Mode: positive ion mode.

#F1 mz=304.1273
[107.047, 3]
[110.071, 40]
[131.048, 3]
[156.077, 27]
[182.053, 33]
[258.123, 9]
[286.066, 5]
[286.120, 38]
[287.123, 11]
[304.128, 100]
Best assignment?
C15H18N3O4+; most likely C15H17N3O4 as [M+H]+. No structure assigned. Likely class: Carboxylic acids and derivatives. Confidence 0.96. RT = 47 s.
Candidates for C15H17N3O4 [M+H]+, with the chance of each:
O=C(CC(O)c1ccccc1)NC(Cc1cnc[nH]1)C(=O)O (in silico): 0.17
not listed: 0.83
Fragment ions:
107.047 C2H7N2O3+
110.071 C5H8N3+
131.048 C9H7O+
156.077 C6H10N3O2+
258.123 C14H16N3O2+ (loss of CH2O2)
286.120 C15H16N3O3+ (loss of H2O)
304.128 C15H18N3O4+ precursor

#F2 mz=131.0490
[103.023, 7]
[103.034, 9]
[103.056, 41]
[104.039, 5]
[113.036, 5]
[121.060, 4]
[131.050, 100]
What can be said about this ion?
Ion formula C9H7O+; adduct and structure open. Confidence 0.99. RT = 142 s.
Candidates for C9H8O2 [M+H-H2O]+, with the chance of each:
Cinnamic acid, O=C(O)C=Cc1ccccc1: 0.29
not listed: 0.71
Fragment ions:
103.056 C8H7+ (loss of CO)
131.050 C9H7O+ precursor

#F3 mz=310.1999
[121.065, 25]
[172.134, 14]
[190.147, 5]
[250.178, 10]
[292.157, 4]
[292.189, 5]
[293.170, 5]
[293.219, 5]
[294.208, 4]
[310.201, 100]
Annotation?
Ion formula C17H28NO4+; adduct and structure open. Confidence 0.95. RT = 181 s.
Fragment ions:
121.065 C8H9O+
172.134 C9H18NO2+
250.178 C15H24NO2+ (loss of C2H4O2)
292.189 C17H26NO3+ (loss of H2O)
310.201 C17H28NO4+ precursor

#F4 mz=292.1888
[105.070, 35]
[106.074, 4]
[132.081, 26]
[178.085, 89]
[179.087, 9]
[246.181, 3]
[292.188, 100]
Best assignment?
C17H26NO3+; most likely C17H25NO3 as [M+H]+. No structure assigned. Likely class: Carboxylic acids and derivatives. Confidence 0.90. RT = 222 s.
Candidates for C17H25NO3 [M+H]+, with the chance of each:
CCCCCC(=O)CC(NCCc1ccccc1)C(=O)O (in silico): 0.18
not listed: 0.82
Fragment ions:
105.070 C8H9+
132.081 C9H10N+
178.085 C10H12NO2+
292.188 C17H26NO3+ precursor

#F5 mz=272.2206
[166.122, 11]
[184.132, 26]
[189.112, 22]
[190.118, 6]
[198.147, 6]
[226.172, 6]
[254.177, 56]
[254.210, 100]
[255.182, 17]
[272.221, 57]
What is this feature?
Ion formula C15H30NO3+; adduct and structure open. Confidence 0.93. RT = 266 s.
Fragment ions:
184.132 C10H18NO2+ (loss of C5H12O)
198.147 C11H20NO2+ (loss of C4H10O)
254.210 C15H28NO2+ (loss of H2O)
272.221 C15H30NO3+ precursor

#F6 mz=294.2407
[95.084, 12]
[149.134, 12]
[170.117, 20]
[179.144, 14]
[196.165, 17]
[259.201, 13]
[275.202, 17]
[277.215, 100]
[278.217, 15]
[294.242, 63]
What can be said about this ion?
Ion formula C18H32NO2+; adduct and structure open. Confidence 0.98. RT = 333 s.
Candidates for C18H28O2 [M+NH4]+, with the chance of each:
19 norandrosterone, CC12CCC3C4CCC(O)CC4CCC3C1CCC2=O: 0.08
CC12CCC(O)CC1CCC1C3CC(=O)CC3CCC12: 0.03
not listed: 0.89
Fragment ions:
95.084 C7H11+
149.134 C11H17+
170.117 C9H16NO2+
179.144 C12H19O+
277.215 C18H29O2+ (loss of NH3)
294.242 C18H32NO2+ precursor

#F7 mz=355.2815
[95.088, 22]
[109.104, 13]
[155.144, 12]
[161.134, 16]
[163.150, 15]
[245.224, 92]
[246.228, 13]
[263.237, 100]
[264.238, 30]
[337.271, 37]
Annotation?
Ion formula C21H39O4+; adduct and structure open. Confidence 1.00. RT = 345 s.
Fragment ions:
155.144 C10H19O+
161.134 C12H17+
163.150 C12H19+
245.224 C18H29+
263.237 C18H31O+ (loss of C3H8O3)
337.271 C21H37O3+ (loss of H2O)

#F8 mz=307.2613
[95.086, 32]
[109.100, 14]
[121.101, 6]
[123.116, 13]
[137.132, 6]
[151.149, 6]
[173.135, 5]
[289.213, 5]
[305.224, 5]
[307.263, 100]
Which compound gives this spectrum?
Ion formula C20H35O2+; adduct and structure open. Confidence 0.98. RT = 387 s.
Fragment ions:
95.086 C7H11+
109.100 C8H13+
121.101 C9H13+
123.116 C9H15+
137.132 C10H17+
151.149 C11H19+
307.263 C20H35O2+ precursor

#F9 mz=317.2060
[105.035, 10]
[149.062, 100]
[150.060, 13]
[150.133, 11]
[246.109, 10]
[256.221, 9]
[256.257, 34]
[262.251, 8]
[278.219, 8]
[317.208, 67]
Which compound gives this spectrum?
Ion formula C18H30NaO3+; adduct and structure open. Another ion of the same compound would help confirm this. Confidence 0.94. RT = 424 s.
Fragment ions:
105.035 C7H5O+
149.062 C9H9O2+
317.208 C18H30NaO3+ precursor

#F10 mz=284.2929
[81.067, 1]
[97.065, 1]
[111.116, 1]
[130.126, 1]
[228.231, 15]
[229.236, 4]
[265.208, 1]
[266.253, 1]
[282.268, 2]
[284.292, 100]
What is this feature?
C18H38NO+; most likely C18H37NO as [M+H]+. No structure assigned. Confidence 0.94. RT = 446 s.
Candidates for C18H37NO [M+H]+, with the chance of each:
N-butyltetradecanamide, CCCCCCCCCCCCCC(=O)NCCCC: 0.38
not listed: 0.62
Fragment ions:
97.065 C6H9O+
111.116 C8H15+
228.231 C14H30NO+ (loss of C4H8)
284.292 C18H38NO+ precursor

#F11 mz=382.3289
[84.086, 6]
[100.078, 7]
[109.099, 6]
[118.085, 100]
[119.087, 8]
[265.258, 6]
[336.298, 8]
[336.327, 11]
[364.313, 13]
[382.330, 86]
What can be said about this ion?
C23H44NO3+; most likely C23H43NO3 as [M+H]+. No structure assigned. Likely class: Carboxylic acids and derivatives. Confidence 0.96. RT = 452 s.
Fragment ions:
118.085 C5H12NO2+
336.327 C22H42NO+ (loss of CH2O2)
382.330 C23H44NO3+ precursor

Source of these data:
Sample origin: Homo sapiens
Mass spectrometer: maXis
Study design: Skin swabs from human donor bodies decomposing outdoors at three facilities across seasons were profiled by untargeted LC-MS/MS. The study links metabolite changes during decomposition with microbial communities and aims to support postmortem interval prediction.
Extract: 80% methanol
Material: skin swab
Treatment: decomposition of donor body outdoors
Clinical group: deceased
Method: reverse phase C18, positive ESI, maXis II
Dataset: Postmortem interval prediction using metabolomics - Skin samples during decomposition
